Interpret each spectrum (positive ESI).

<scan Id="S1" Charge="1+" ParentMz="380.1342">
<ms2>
<pt peak_mz="70.0655" i="90"/>
<pt peak_mz="72.0811" i="96"/>
<pt peak_mz="84.0809" i="156"/>
<pt peak_mz="86.0967" i="227"/>
<pt peak_mz="110.0717" i="33"/>
<pt peak_mz="114.0665" i="22"/>
<pt peak_mz="116.0702" i="26"/>
<pt peak_mz="120.0810" i="35"/>
<pt peak_mz="123.0440" i="173" ann="C7H7O2+"/>
<pt peak_mz="129.1024" i="22"/>
<pt peak_mz="130.0861" i="38"/>
<pt peak_mz="132.1025" i="29"/>
<pt peak_mz="147.0444" i="26"/>
<pt peak_mz="163.0407" i="25"/>
<pt peak_mz="177.0547" i="138" ann="C10H9O3+"/>
<pt peak_mz="189.0554" i="37"/>
<pt peak_mz="205.0494" i="371" ann="C11H9O4+"/>
<pt peak_mz="250.1804" i="43"/>
<pt peak_mz="257.0808" i="93" ann="C15H13O4+"/>
<pt peak_mz="268.1269" i="44"/>
<pt peak_mz="281.0819" i="38"/>
<pt peak_mz="299.0908" i="573" ann="C17H15O5+ (loss of CH7NO3)"/>
<pt peak_mz="300.0920" i="23"/>
<pt peak_mz="309.0750" i="46" ann="C18H13O5+ (loss of H9NO3)"/>
<pt peak_mz="317.1019" i="83" ann="C17H17O6+ (loss of CH5NO2)"/>
<pt peak_mz="327.0862" i="999" ann="C18H15O6+ (loss of 2 H2O + NH3)"/>
<pt peak_mz="328.0902" i="110"/>
<pt peak_mz="345.0977" i="311" ann="C18H17O7+ (loss of H2O + NH3)"/>
</ms2>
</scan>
Composition C18H22NO8+; not identified further. Retention time: 2.7 min.

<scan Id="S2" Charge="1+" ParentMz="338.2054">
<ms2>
<pt peak_mz="70.0653" i="57" ann="C4H8N+"/>
<pt peak_mz="72.0810" i="21"/>
<pt peak_mz="77.0367" i="11"/>
<pt peak_mz="84.0810" i="69" ann="C5H10N+"/>
<pt peak_mz="86.0965" i="70" ann="C5H12N+"/>
<pt peak_mz="104.0530" i="12"/>
<pt peak_mz="110.0715" i="27" ann="C5H8N3+"/>
<pt peak_mz="112.0367" i="50" ann="C3H7NNaO2+"/>
<pt peak_mz="114.0665" i="14"/>
<pt peak_mz="120.0808" i="16"/>
<pt peak_mz="136.0757" i="16"/>
<pt peak_mz="154.0845" i="136" ann="C6H13NNaO2+"/>
<pt peak_mz="158.0963" i="12"/>
<pt peak_mz="164.0692" i="30" ann="C7H11NNaO2+"/>
<pt peak_mz="172.0497" i="17"/>
<pt peak_mz="181.0975" i="129" ann="C9H13N2O2+"/>
<pt peak_mz="191.1181" i="140"/>
<pt peak_mz="222.1137" i="15"/>
<pt peak_mz="225.1213" i="581" ann="C9H18N2NaO3+"/>
<pt peak_mz="226.1248" i="23"/>
<pt peak_mz="227.0812" i="12"/>
<pt peak_mz="255.0318" i="54"/>
<pt peak_mz="269.0692" i="16"/>
<pt peak_mz="280.2072" i="16"/>
<pt peak_mz="315.0522" i="18"/>
<pt peak_mz="320.1935" i="14"/>
<pt peak_mz="338.2045" i="999" ann="C15H29N3NaO4+ precursor"/>
</ms2>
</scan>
Ion C15H29N3NaO4+, likely [M+Na]+ of C15H29N3O4; structure open. Retention time: 2.7 min.

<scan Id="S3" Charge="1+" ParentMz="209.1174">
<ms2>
<pt peak_mz="67.0546" i="45" ann="C5H7+"/>
<pt peak_mz="79.0545" i="85" ann="C6H7+"/>
<pt peak_mz="81.0701" i="103" ann="C6H9+"/>
<pt peak_mz="84.9599" i="462"/>
<pt peak_mz="93.0700" i="157" ann="C7H9+"/>
<pt peak_mz="102.9703" i="107"/>
<pt peak_mz="105.0702" i="78" ann="C8H9+"/>
<pt peak_mz="107.0859" i="228" ann="C8H11+"/>
<pt peak_mz="119.0858" i="128" ann="C9H11+ (loss of C3H6O3)"/>
<pt peak_mz="120.0808" i="262"/>
<pt peak_mz="120.9808" i="36"/>
<pt peak_mz="121.1013" i="999" ann="C9H13+ (loss of C3H4O3)"/>
<pt peak_mz="124.0760" i="73"/>
<pt peak_mz="125.9865" i="90"/>
<pt peak_mz="131.0858" i="260" ann="C10H11+ (loss of C2H6O3)"/>
<pt peak_mz="135.1167" i="182" ann="C10H15+ (loss of C2H2O3)"/>
<pt peak_mz="143.9973" i="192"/>
<pt peak_mz="145.1012" i="375" ann="C11H13+ (loss of CH2O2 + H2O)"/>
<pt peak_mz="147.1167" i="72"/>
<pt peak_mz="149.0600" i="167" ann="C9H9O2+ (loss of C3H8O)"/>
<pt peak_mz="149.0964" i="812" ann="C10H13O+ (loss of C2H4O2)"/>
<pt peak_mz="163.1121" i="750" ann="C11H15O+ (loss of CH2O2)"/>
<pt peak_mz="164.1066" i="33"/>
<pt peak_mz="166.0868" i="35"/>
<pt peak_mz="167.1065" i="85" ann="C10H15O2+ (loss of C2H2O)"/>
<pt peak_mz="191.1069" i="540" ann="C12H15O2+ (loss of H2O)"/>
<pt peak_mz="192.1023" i="29"/>
<pt peak_mz="209.1174" i="33" ann="C12H17O3+ precursor"/>
</ms2>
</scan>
C12H16O3, [M+H]+: 2-Methyl-3-methoxy-4-phenylbutyric acid or an isomer (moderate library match). OC(=O)C(C)C(Cc1ccccc1)OC. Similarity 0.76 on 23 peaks. Retention time: 2.6 min.

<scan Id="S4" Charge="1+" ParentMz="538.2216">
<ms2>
<pt peak_mz="70.0654" i="92" ann="C4H8N+"/>
<pt peak_mz="72.0811" i="583" ann="C4H10N+"/>
<pt peak_mz="74.0603" i="21"/>
<pt peak_mz="84.0444" i="25"/>
<pt peak_mz="84.0810" i="86" ann="C5H10N+"/>
<pt peak_mz="86.0965" i="240" ann="C5H12N+"/>
<pt peak_mz="110.0717" i="27"/>
<pt peak_mz="123.0436" i="23"/>
<pt peak_mz="129.1027" i="28"/>
<pt peak_mz="136.0758" i="87" ann="C8H10NO+"/>
<pt peak_mz="165.0549" i="34"/>
<pt peak_mz="206.1178" i="415" ann="C12H16NO2+"/>
<pt peak_mz="213.1250" i="27"/>
<pt peak_mz="220.1340" i="35"/>
<pt peak_mz="221.1289" i="86" ann="C12H17N2O2+"/>
<pt peak_mz="222.1128" i="611" ann="C12H16NO3+"/>
<pt peak_mz="223.1157" i="28"/>
<pt peak_mz="239.1392" i="23"/>
<pt peak_mz="246.1248" i="65" ann="C13H16N3O2+"/>
<pt peak_mz="247.1074" i="26"/>
<pt peak_mz="277.1910" i="163" ann="C16H25N2O2+"/>
<pt peak_mz="292.2028" i="58" ann="C16H26N3O2+"/>
<pt peak_mz="293.1848" i="24"/>
<pt peak_mz="294.2176" i="198" ann="C16H28N3O2+"/>
<pt peak_mz="310.2119" i="80" ann="C16H28N3O3+"/>
<pt peak_mz="441.2397" i="81" ann="C25H33N2O5+ (loss of H3NO3S)"/>
<pt peak_mz="458.2655" i="999" ann="C25H36N3O5+ (loss of SO3)"/>
<pt peak_mz="459.2696" i="140"/>
</ms2>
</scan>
Ion C25H36N3O8S+, likely [M+H]+ of C25H35N3O8S; structure open. Retention time: 2.6 min.

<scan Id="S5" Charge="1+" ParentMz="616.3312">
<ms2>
<pt peak_mz="70.0654" i="269" ann="C4H8N+"/>
<pt peak_mz="72.0812" i="93" ann="C4H10N+"/>
<pt peak_mz="83.0606" i="225" ann="C4H7N2+"/>
<pt peak_mz="84.0445" i="604" ann="C4H6NO+"/>
<pt peak_mz="84.0810" i="86" ann="C5H10N+"/>
<pt peak_mz="86.0966" i="999" ann="C5H12N+"/>
<pt peak_mz="101.0710" i="150" ann="C4H9N2O+"/>
<pt peak_mz="102.0549" i="604" ann="C4H8NO2+"/>
<pt peak_mz="110.0712" i="93" ann="C5H8N3+"/>
<pt peak_mz="129.0659" i="186" ann="C5H9N2O2+"/>
<pt peak_mz="132.1021" i="162" ann="C6H14NO2+"/>
<pt peak_mz="141.0658" i="81" ann="C6H9N2O2+"/>
<pt peak_mz="181.0611" i="155" ann="C8H9N2O3+"/>
<pt peak_mz="196.1444" i="789" ann="C10H18N3O+"/>
<pt peak_mz="197.1284" i="869" ann="C10H17N2O2+"/>
<pt peak_mz="214.1548" i="479" ann="C10H20N3O2+"/>
<pt peak_mz="224.1393" i="230" ann="C11H18N3O2+"/>
<pt peak_mz="225.1240" i="352" ann="C11H17N2O3+"/>
<pt peak_mz="226.0829" i="238"/>
<pt peak_mz="229.1183" i="91" ann="C10H17N2O4+"/>
<pt peak_mz="242.1503" i="222" ann="C11H20N3O3+"/>
<pt peak_mz="244.0933" i="87"/>
<pt peak_mz="245.0770" i="183" ann="C9H13N2O6+"/>
<pt peak_mz="246.1452" i="154"/>
<pt peak_mz="294.1445" i="76" ann="C14H20N3O4+"/>
<pt peak_mz="326.1717" i="84"/>
<pt peak_mz="357.1760" i="87"/>
<pt peak_mz="371.1935" i="211" ann="C16H27N4O6+"/>
</ms2>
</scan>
Ion C26H46N7O10+, likely [M+H]+ of C26H45N7O10; structure open. Retention time: 2.6 min.

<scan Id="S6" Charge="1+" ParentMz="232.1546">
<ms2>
<pt peak_mz="55.0549" i="21"/>
<pt peak_mz="62.0606" i="144" ann="C2H8NO+"/>
<pt peak_mz="70.0656" i="165" ann="C4H8N+"/>
<pt peak_mz="72.0811" i="99" ann="C4H10N+"/>
<pt peak_mz="83.0863" i="29"/>
<pt peak_mz="84.0811" i="32"/>
<pt peak_mz="84.9598" i="31"/>
<pt peak_mz="86.0965" i="118" ann="C5H12N+"/>
<pt peak_mz="95.0856" i="36"/>
<pt peak_mz="97.1014" i="45" ann="C7H13+"/>
<pt peak_mz="97.9760" i="21"/>
<pt peak_mz="107.0850" i="37"/>
<pt peak_mz="117.1200" i="23"/>
<pt peak_mz="124.1122" i="42" ann="C8H14N+"/>
<pt peak_mz="125.0962" i="37"/>
<pt peak_mz="135.1178" i="28"/>
<pt peak_mz="170.1174" i="46" ann="C9H16NO2+ (loss of C2H6O2)"/>
<pt peak_mz="196.1335" i="584" ann="C11H18NO2+ (loss of 2 H2O)"/>
<pt peak_mz="197.1182" i="30"/>
<pt peak_mz="197.1363" i="46"/>
<pt peak_mz="208.9538" i="28"/>
<pt peak_mz="209.0401" i="24"/>
<pt peak_mz="214.1443" i="999" ann="C11H20NO3+ (loss of H2O)"/>
<pt peak_mz="215.1479" i="43"/>
</ms2>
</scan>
Composition C11H22NO4+; not identified further. Retention time: 2.6 min.

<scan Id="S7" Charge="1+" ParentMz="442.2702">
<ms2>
<pt peak_mz="72.0811" i="430" ann="C4H10N+"/>
<pt peak_mz="84.0810" i="15"/>
<pt peak_mz="100.0755" i="14"/>
<pt peak_mz="107.0491" i="143" ann="C7H7O+"/>
<pt peak_mz="112.1121" i="35"/>
<pt peak_mz="149.0599" i="57" ann="C9H9O2+"/>
<pt peak_mz="205.1337" i="177" ann="C12H17N2O+"/>
<pt peak_mz="206.1178" i="999" ann="C12H16NO2+"/>
<pt peak_mz="207.1212" i="71"/>
<pt peak_mz="220.1335" i="78" ann="C13H18NO2+"/>
<pt peak_mz="223.1445" i="30"/>
<pt peak_mz="276.2069" i="79" ann="C16H26N3O+"/>
<pt peak_mz="277.1900" i="71" ann="C16H25N2O2+"/>
<pt peak_mz="294.2172" i="57" ann="C16H28N3O2+"/>
<pt peak_mz="371.1971" i="12"/>
<pt peak_mz="424.2606" i="11"/>
<pt peak_mz="425.2437" i="69" ann="C25H33N2O4+ (loss of NH3)"/>
<pt peak_mz="426.2468" i="12"/>
<pt peak_mz="442.2704" i="586" ann="C25H36N3O4+ precursor"/>
</ms2>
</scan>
Ion C25H36N3O4+, likely [M+H]+ of C25H35N3O4; structure open. Class: Phenols. Retention time: 2.8 min.
Possible structures for C25H35N3O4 [M+H]+ (probability): NCCCCN(CCCNC(=O)CCc1ccc(O)cc1)C(=O)CCc1ccc(O)cc1 (in silico) 0.17; O=C(CCc1ccc(O)cc1)NCCCCNCCCNC(=O)CCc1ccc(O)cc1 (in silico) 0.03; something else 0.80

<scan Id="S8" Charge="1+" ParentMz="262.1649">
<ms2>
<pt peak_mz="67.0547" i="11"/>
<pt peak_mz="84.0811" i="12"/>
<pt peak_mz="86.0964" i="24"/>
<pt peak_mz="119.0857" i="62" ann="C9H11+"/>
<pt peak_mz="121.1013" i="999" ann="C9H13+"/>
<pt peak_mz="122.1047" i="36"/>
<pt peak_mz="131.0852" i="10"/>
<pt peak_mz="135.1168" i="32"/>
<pt peak_mz="145.1011" i="31"/>
<pt peak_mz="149.0961" i="25"/>
<pt peak_mz="163.1121" i="226" ann="C11H15O+ (loss of CH9NO4)"/>
<pt peak_mz="173.1176" i="14"/>
<pt peak_mz="181.1224" i="278" ann="C11H17O2+ (loss of CH7NO3)"/>
<pt peak_mz="182.1258" i="12"/>
<pt peak_mz="191.1068" i="301" ann="C12H15O2+ (loss of H9NO3)"/>
<pt peak_mz="209.1173" i="173" ann="C12H17O3+ (loss of 2 H2O + NH3)"/>
<pt peak_mz="227.1280" i="533" ann="C12H19O4+ (loss of H2O + NH3)"/>
<pt peak_mz="228.1309" i="26"/>
<pt peak_mz="244.1545" i="24"/>
</ms2>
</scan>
Composition C12H24NO5+; not identified further. Retention time: 2.6 min.

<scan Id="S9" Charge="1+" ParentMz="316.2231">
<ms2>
<pt peak_mz="69.0702" i="10"/>
<pt peak_mz="70.0654" i="48" ann="C4H8N+"/>
<pt peak_mz="72.0810" i="15"/>
<pt peak_mz="84.0812" i="41" ann="C5H10N+"/>
<pt peak_mz="86.0966" i="999" ann="C5H12N+"/>
<pt peak_mz="87.0998" i="16"/>
<pt peak_mz="107.0493" i="16"/>
<pt peak_mz="110.0717" i="10"/>
<pt peak_mz="114.0664" i="10"/>
<pt peak_mz="116.0706" i="11"/>
<pt peak_mz="120.0808" i="31"/>
<pt peak_mz="132.1019" i="105" ann="C6H14NO2+"/>
<pt peak_mz="149.0600" i="40" ann="C9H9O2+"/>
<pt peak_mz="157.1337" i="526" ann="C8H17N2O+"/>
<pt peak_mz="158.1376" i="14"/>
<pt peak_mz="177.0554" i="14"/>
<pt peak_mz="185.1287" i="290" ann="C9H17N2O2+"/>
<pt peak_mz="201.1246" i="29"/>
<pt peak_mz="203.1391" i="98" ann="C9H19N2O3+"/>
<pt peak_mz="209.0805" i="98"/>
<pt peak_mz="234.1487" i="16"/>
<pt peak_mz="285.0760" i="40"/>
<pt peak_mz="299.1024" i="14"/>
</ms2>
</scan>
Ion C15H30N3O4+, likely [M+H]+ of C15H29N3O4; structure open. Retention time: 2.7 min.
Possible structures for C15H29N3O4 [M+H]+ (probability): Ala-Ile-Ile, CCC(C)C(NC(=O)C(NC(=O)C(C)N)C(C)CC)C(=O)O 0.08; Ala-Ile-Leu, CCC(C)C(NC(=O)C(C)N)C(=O)NC(CC(C)C)C(=O)O 0.06; Ala-Leu-Ile, CCC(C)C(NC(=O)C(CC(C)C)NC(=O)C(C)N)C(=O)O 0.05; Ala-Leu-Leu, CC(C)CC(NC(=O)C(CC(C)C)NC(=O)C(C)N)C(=O)O 0.03; something else 0.78

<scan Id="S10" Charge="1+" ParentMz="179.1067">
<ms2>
<pt peak_mz="56.9653" i="14"/>
<pt peak_mz="58.0656" i="15"/>
<pt peak_mz="79.0544" i="13" ann="C6H7+"/>
<pt peak_mz="91.0543" i="185" ann="C7H7+ (loss of C4H8O2)"/>
<pt peak_mz="93.0700" i="11" ann="C7H9+ (loss of C4H6O2)"/>
<pt peak_mz="105.0700" i="47" ann="C8H9+ (loss of C3H6O2)"/>
<pt peak_mz="107.0855" i="15" ann="C8H11+ (loss of C3H4O2)"/>
<pt peak_mz="117.0701" i="55" ann="C9H9+ (loss of C2H6O2)"/>
<pt peak_mz="119.0492" i="32"/>
<pt peak_mz="119.0856" i="999" ann="C9H11+ (loss of C2H4O2)"/>
<pt peak_mz="120.0890" i="42"/>
<pt peak_mz="133.1012" i="274" ann="C10H13+ (loss of CH2O2)"/>
<pt peak_mz="137.0962" i="131" ann="C9H13O+ (loss of C2H2O)"/>
<pt peak_mz="161.0963" i="110" ann="C11H13O+ (loss of H2O)"/>
<pt peak_mz="179.1067" i="179" ann="C11H15O2+ precursor"/>
</ms2>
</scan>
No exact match. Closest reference: 3-hydroxy-4,6-nonadienoic acid, CCC=CC=CC(O)CC(=O)O ([M+H-H2O]+ 153.0910), shifted by +26.0157 (+C2H2). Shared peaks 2, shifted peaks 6. That gives C11H15O2+. Reads as C2H2 more (two carbons and a double bond). The scaffold is a hypothesis. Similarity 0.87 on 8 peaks. Retention time: 2.7 min.

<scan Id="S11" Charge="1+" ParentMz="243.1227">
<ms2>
<pt peak_mz="91.0542" i="65" ann="C7H7+"/>
<pt peak_mz="105.0700" i="16"/>
<pt peak_mz="107.0857" i="24"/>
<pt peak_mz="109.0286" i="18"/>
<pt peak_mz="117.0700" i="56" ann="C9H9+"/>
<pt peak_mz="119.0856" i="768" ann="C9H11+"/>
<pt peak_mz="120.0890" i="36"/>
<pt peak_mz="125.0598" i="43" ann="C7H9O2+"/>
<pt peak_mz="133.1013" i="184" ann="C10H13+"/>
<pt peak_mz="137.0962" i="207" ann="C9H13O+"/>
<pt peak_mz="143.0856" i="19"/>
<pt peak_mz="145.1013" i="17"/>
<pt peak_mz="147.0804" i="68" ann="C10H11O+ (loss of C2H8O4)"/>
<pt peak_mz="151.1120" i="26"/>
<pt peak_mz="161.0963" i="380" ann="C11H13O+ (loss of CH6O4)"/>
<pt peak_mz="162.0998" i="14"/>
<pt peak_mz="163.1121" i="31"/>
<pt peak_mz="165.0912" i="595" ann="C10H13O2+ (loss of C2H6O3)"/>
<pt peak_mz="166.0947" i="33"/>
<pt peak_mz="179.1068" i="999" ann="C11H15O2+ (loss of CH2O2 + H2O)"/>
<pt peak_mz="180.1102" i="59"/>
<pt peak_mz="189.0912" i="152" ann="C12H13O2+ (loss of 3 H2O)"/>
<pt peak_mz="190.0949" i="11"/>
<pt peak_mz="197.1172" i="24"/>
<pt peak_mz="207.1017" i="174" ann="C12H15O3+ (loss of 2 H2O)"/>
<pt peak_mz="208.1049" i="12"/>
<pt peak_mz="225.1124" i="100" ann="C12H17O4+ (loss of H2O)"/>
<pt peak_mz="243.1237" i="32" ann="C12H19O5+ precursor"/>
</ms2>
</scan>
Ion C12H19O5+, likely [M+H]+ of C12H18O5; structure open. Retention time: 2.7 min.

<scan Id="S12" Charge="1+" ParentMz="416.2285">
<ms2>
<pt peak_mz="70.0653" i="266"/>
<pt peak_mz="72.0812" i="203"/>
<pt peak_mz="81.0700" i="63" ann="C6H9+"/>
<pt peak_mz="84.0809" i="284"/>
<pt peak_mz="86.0965" i="927"/>
<pt peak_mz="89.0599" i="466" ann="C4H9O2+"/>
<pt peak_mz="109.1015" i="125" ann="C8H13+"/>
<pt peak_mz="110.0713" i="77"/>
<pt peak_mz="116.0708" i="71"/>
<pt peak_mz="119.0855" i="169" ann="C9H11+"/>
<pt peak_mz="120.0811" i="111"/>
<pt peak_mz="123.1168" i="213" ann="C9H15+"/>
<pt peak_mz="133.0863" i="344" ann="C6H13O3+"/>
<pt peak_mz="159.0647" i="59" ann="C7H11O4+"/>
<pt peak_mz="202.1073" i="300" ann="C9H16NO4+"/>
<pt peak_mz="216.1233" i="302" ann="C10H18NO4+"/>
<pt peak_mz="243.1749" i="67" ann="C17H23O+"/>
<pt peak_mz="245.1889" i="106" ann="C17H25O+"/>
<pt peak_mz="271.1685" i="370" ann="C18H23O2+"/>
<pt peak_mz="289.1795" i="398" ann="C18H25O3+"/>
<pt peak_mz="299.1630" i="211" ann="C19H23O3+"/>
<pt peak_mz="317.1757" i="779" ann="C19H25O4+ (loss of CH9NO4)"/>
<pt peak_mz="318.1793" i="74"/>
<pt peak_mz="345.1700" i="841" ann="C20H25O5+ (loss of H9NO3)"/>
<pt peak_mz="363.1808" i="676" ann="C20H27O6+ (loss of 2 H2O + NH3)"/>
<pt peak_mz="381.1912" i="999" ann="C20H29O7+ (loss of H2O + NH3)"/>
<pt peak_mz="382.1950" i="147"/>
<pt peak_mz="416.2234" i="310" ann="C20H34NO8+ precursor"/>
</ms2>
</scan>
Composition C20H34NO8+; not identified further. Retention time: 2.6 min.
